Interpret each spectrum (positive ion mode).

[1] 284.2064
- 57.071 | 13 C4H9+,
- 69.070 | 11 C5H9+,
- 70.066 | 9,
- 71.086 | 10 C5H11+,
- 81.070 | 14 C6H9+,
- 83.086 | 10 C6H11+,
- 89.060 | 73 C4H9O2+,
- 97.101 | 8 C7H13+,
- 99.044 | 8 C5H7O2+,
- 109.065 | 8 C7H9O+,
- 112.087 | 10,
- 114.092 | 24,
- 121.102 | 5,
- 133.086 | 63,
- 177.112 | 10,
- 215.059 | 28,
- 225.111 | 5,
- 239.149 | 100 C10H23O6+,
- 243.054 | 16,
- 253.085 | 6,
- 261.066 | 7,
- 267.157 | 9
Interpretation: Composition C12H30NO6+; not identified further. Class: Organooxygen compounds. RT = 1.1 min

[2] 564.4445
- 81.070 | 6 C6H9+,
- 82.065 | 5,
- 89.060 | 5,
- 95.086 | 6 C7H11+,
- 252.269 | 10 C17H34N+,
- 262.253 | 41 C18H32N+,
- 264.269 | 100 C18H34N+,
- 282.279 | 12 C18H36NO+,
- 309.278 | 65 C20H37O2+,
- 546.526 | 5,
- 564.446 | 4 C30H62NO8+ (precursor)
Interpretation: Composition C30H62NO8+; not identified further. RT = 5.8 min

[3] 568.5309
- 60.045 | 21 C2H6NO+,
- 67.055 | 12 C5H7+,
- 69.070 | 14 C5H9+,
- 81.070 | 27 C6H9+,
- 83.086 | 14 C6H11+,
- 95.086 | 33 C7H11+,
- 97.101 | 11 C7H13+,
- 109.101 | 20 C8H13+,
- 119.086 | 14 C9H11+,
- 121.101 | 9,
- 123.117 | 9 C9H15+,
- 137.096 | 16 C9H13O+,
- 242.248 | 37 C15H32NO+,
- 252.268 | 12 C17H34N+,
- 256.263 | 18 C16H34NO+,
- 266.284 | 29 C18H36N+,
- 270.279 | 13 C17H36NO+,
- 284.294 | 35 C18H38NO+,
- 490.497 | 9 C33H64NO+,
- 508.509 | 100 C33H66NO2+,
- 509.513 | 10,
- 550.519 | 44 C35H68NO3+
Interpretation: C35H70NO4+; most likely C35H69NO4 as [M+H]+. No structure assigned. RT = 6.0 min

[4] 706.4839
- 57.070 | 15 C4H9+,
- 59.050 | 27 C3H7O+,
- 81.070 | 19 C6H9+,
- 87.044 | 39 C4H7O2+,
- 93.070 | 12 C7H9+,
- 95.086 | 24 C7H11+,
- 105.070 | 12 C8H9+,
- 107.086 | 15 C8H11+,
- 109.102 | 15 C8H13+,
- 133.101 | 13,
- 147.117 | 14 C11H15+,
- 159.117 | 15 C12H15+,
- 165.091 | 13 C10H13O2+,
- 184.074 | 100 C5H15NO4P+,
- 185.077 | 20,
- 383.142 | 18,
- 397.311 | 59,
- 439.203 | 29,
- 495.267 | 52,
- 551.329 | 24,
- 607.393 | 27 C38H56O4P+,
- 663.452 | 13
Interpretation: Lipid: PC O-32:7 (C40H68NO7P, [M+H]+). RT = 6.1 min

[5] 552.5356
- 81.070 | 6 C6H9+,
- 82.065 | 5 C5H8N+,
- 95.086 | 5 C7H11+,
- 250.253 | 14 C17H32N+,
- 252.269 | 9 C17H34N+,
- 264.269 | 100 C18H34N+,
- 265.272 | 6,
- 278.284 | 22 C19H36N+,
- 282.279 | 11 C18H36NO+,
- 292.299 | 5 C20H38N+,
- 534.525 | 7 C35H68NO2+
Interpretation: Lipid: Cer 18:1;O2/17:0 (C35H69NO3, [M+H]+). RT = 6.1 min

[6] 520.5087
- 55.055 | 10 C4H7+,
- 57.070 | 7 C4H9+,
- 67.055 | 9 C5H7+,
- 69.070 | 13 C5H9+,
- 79.054 | 6 C6H7+,
- 81.070 | 14 C6H9+,
- 83.086 | 10 C6H11+,
- 93.070 | 10 C7H9+,
- 95.086 | 10 C7H11+,
- 97.101 | 8 C7H13+,
- 107.086 | 7 C8H11+,
- 109.101 | 6 C8H13+,
- 121.101 | 8,
- 264.268 | 20 C18H34N+,
- 280.263 | 77 C18H34NO+,
- 294.279 | 100 C19H36NO+,
- 295.282 | 6,
- 502.499 | 34 C34H64NO+,
- 520.511 | 31 C34H66NO2+ (precursor)
Interpretation: Tentative composition C34H66NO2+. RT = 6.3 min

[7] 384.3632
- 59.050 | 2,
- 71.086 | 1 C5H11+,
- 81.070 | 4 C6H9+,
- 83.086 | 2 C6H11+,
- 85.101 | 1 C6H13+,
- 87.044 | 5,
- 95.086 | 4 C7H11+,
- 96.081 | 11 C6H10N+,
- 97.101 | 4 C7H13+,
- 107.085 | 1 C8H11+,
- 108.081 | 18 C7H10N+,
- 109.101 | 2 C8H13+,
- 119.086 | 1 C9H11+,
- 122.097 | 2 C8H12N+,
- 123.117 | 2 C9H15+,
- 135.117 | 1 C10H15+,
- 147.081 | 1,
- 175.850 | 1,
- 338.344 | 2,
- 384.364 | 100 C27H46N+ (precursor)
Interpretation: C27H46N+; most likely C27H45N as [M+H]+. No structure assigned. RT = 6.3 min.
Structure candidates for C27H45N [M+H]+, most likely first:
- CC(C)CCCC(C)C1CCC2C3CCC4=CC(=N)CCC4(C)C3CCC12C (in silico), p=17%
- not listed, p=83%

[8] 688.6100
- 57.034 | 7 C3H5O+,
- 57.070 | 21 C4H9+,
- 67.055 | 7 C5H7+,
- 69.070 | 8 C5H9+,
- 71.086 | 21 C5H11+,
- 75.044 | 6 C3H7O2+,
- 81.070 | 15 C6H9+,
- 83.086 | 14 C6H11+,
- 85.101 | 13 C6H13+,
- 95.086 | 25 C7H11+,
- 97.101 | 12 C7H13+,
- 109.101 | 14 C8H13+,
- 111.117 | 5 C8H15+,
- 123.117 | 8 C9H15+,
- 239.237 | 13 C16H31O+,
- 257.248 | 4 C16H33O2+,
- 266.284 | 6 C18H36N+,
- 313.273 | 100 C19H37O3+,
- 314.277 | 6
Interpretation: C40H82NO7+; most likely C40H78O7 as [M+NH4]+. No structure assigned. RT = 6.4 min.
Structure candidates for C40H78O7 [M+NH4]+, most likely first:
- CCCCCCCCCCCCCCCCCC(=O)OCC(O)COCC(O)COC(=O)CCCCCCCCCCCCCCC (in silico), p=6%
- CCCCCCCCCCCCCCCCCC(=O)OCC(COC(=O)CCCCCCCCCCCCCCC)OCC(O)CO, p=4%
- CCCCCCCCCCCCCCCCCC(=O)OCC(CO)OC(CO)COC(=O)CCCCCCCCCCCCCCC, p=4%
- not listed, p=86%

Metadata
Species: Homo sapiens
Instrument: Q Exactive
Study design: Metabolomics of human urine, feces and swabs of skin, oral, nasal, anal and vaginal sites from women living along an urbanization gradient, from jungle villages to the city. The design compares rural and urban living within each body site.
Sample: material: anal region; method: C18 positive ESI, Q Exactive; extract: ethanol-water (9:1); clinical group: healthy
Project: Amerindians UrbanizationGradient
Tags: feces, urine, skin, urban
